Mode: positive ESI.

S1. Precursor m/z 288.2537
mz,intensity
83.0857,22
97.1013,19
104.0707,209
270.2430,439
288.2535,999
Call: Ion C16H34NO3+, likely [M+H]+ of C16H33NO3; structure open. Confidence 0.78. RT 5.8 min.
Possible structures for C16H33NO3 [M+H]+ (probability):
  0.30 carboxymethyl-(2-hydroxydodecyl)-dimethylazanium, CCCCCCCCCCC(O)C[N+](C)(C)CC(=O)[O-]
  0.70 not listed
Peak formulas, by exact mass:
  288.2535 C16H34NO3+ (precursor)
  270.2430 C16H32NO2+
  104.0707 C4H10NO2+
  97.1013 C7H13+
  83.0857 C6H11+

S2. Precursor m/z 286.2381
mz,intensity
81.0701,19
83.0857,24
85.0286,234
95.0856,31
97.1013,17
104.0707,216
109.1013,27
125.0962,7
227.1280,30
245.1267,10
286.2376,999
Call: C16H32NO3+ fits the precursor and fragments; [M+H]+ of C16H31NO3. Structure not assigned. RT 5.9 min.
Peak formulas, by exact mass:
  286.2376 C16H32NO3+ (precursor)
  109.1013 C8H13+
  104.0707 C4H10NO2+
  97.1013 C7H13+
  95.0856 C7H11+
  85.0286 C4H5O2+
  83.0857 C6H11+
  81.0701 C6H9+

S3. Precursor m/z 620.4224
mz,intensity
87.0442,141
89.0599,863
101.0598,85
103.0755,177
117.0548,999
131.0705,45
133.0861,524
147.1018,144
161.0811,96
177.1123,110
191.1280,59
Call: Ion C28H62NO13+, likely [M+NH4]+ of C28H58O13; structure open. Likely class: Organooxygen compounds. Confidence 0.99. RT 5.8 min.
Peak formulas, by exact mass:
  191.1280 C9H19O4+
  177.1123 C8H17O4+
  161.0811 C7H13O4+
  147.1018 C7H15O3+
  131.0705 C6H11O3+
  117.0548 C5H9O3+
  103.0755 C5H11O2+
  101.0598 C5H9O2+
  89.0599 C4H9O2+
  87.0442 C4H7O2+

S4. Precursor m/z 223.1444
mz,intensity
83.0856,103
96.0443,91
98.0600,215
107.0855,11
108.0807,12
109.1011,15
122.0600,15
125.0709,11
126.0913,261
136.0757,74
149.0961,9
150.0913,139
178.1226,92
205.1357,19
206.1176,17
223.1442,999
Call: Ion formula C12H19N2O2+; adduct and structure open. Confidence 0.98. RT 5.9 min.
Peak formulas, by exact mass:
  223.1442 C12H19N2O2+ (precursor)
  206.1176 C12H16NO2+
  178.1226 C11H16NO+
  150.0913 C9H12NO+
  136.0757 C8H10NO+
  126.0913 C7H12NO+
  125.0709 C6H9N2O+
  122.0600 C7H8NO+
  109.1011 C8H13+
  108.0807 C7H10N+
  107.0855 C8H11+
  98.0600 C5H8NO+
  96.0443 C5H6NO+
  83.0856 C6H11+

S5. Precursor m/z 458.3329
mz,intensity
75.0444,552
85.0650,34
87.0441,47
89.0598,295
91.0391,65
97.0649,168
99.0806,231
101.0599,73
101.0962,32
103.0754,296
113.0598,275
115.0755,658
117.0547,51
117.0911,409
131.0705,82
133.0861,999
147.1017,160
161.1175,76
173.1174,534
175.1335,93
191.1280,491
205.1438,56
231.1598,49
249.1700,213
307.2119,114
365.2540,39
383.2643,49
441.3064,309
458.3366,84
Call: Ion C21H48NO9+, likely [M+NH4]+ of C21H44O9; structure open. Likely class: Organooxygen compounds. Confidence 0.98. RT 5.8 min.
Peak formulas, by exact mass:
  458.3366 C21H48NO9+ (precursor)
  441.3064 C21H45O9+
  383.2643 C18H39O8+
  249.1700 C12H25O5+
  231.1598 C12H23O4+
  205.1438 C10H21O4+
  191.1280 C9H19O4+
  175.1335 C9H19O3+
  173.1174 C9H17O3+
  161.1175 C8H17O3+
  147.1017 C7H15O3+
  131.0705 C6H11O3+
  117.0911 C6H13O2+
  117.0547 C5H9O3+
  115.0755 C6H11O2+
  113.0598 C6H9O2+
  103.0754 C5H11O2+
  101.0599 C5H9O2+
  99.0806 C6H11O+
  97.0649 C6H9O+
  91.0391 C3H7O3+
  89.0598 C4H9O2+
  87.0441 C4H7O2+
  75.0444 C3H7O2+

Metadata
Source given for the study: environmental samples
Acquired on: Q Exactive
Preparation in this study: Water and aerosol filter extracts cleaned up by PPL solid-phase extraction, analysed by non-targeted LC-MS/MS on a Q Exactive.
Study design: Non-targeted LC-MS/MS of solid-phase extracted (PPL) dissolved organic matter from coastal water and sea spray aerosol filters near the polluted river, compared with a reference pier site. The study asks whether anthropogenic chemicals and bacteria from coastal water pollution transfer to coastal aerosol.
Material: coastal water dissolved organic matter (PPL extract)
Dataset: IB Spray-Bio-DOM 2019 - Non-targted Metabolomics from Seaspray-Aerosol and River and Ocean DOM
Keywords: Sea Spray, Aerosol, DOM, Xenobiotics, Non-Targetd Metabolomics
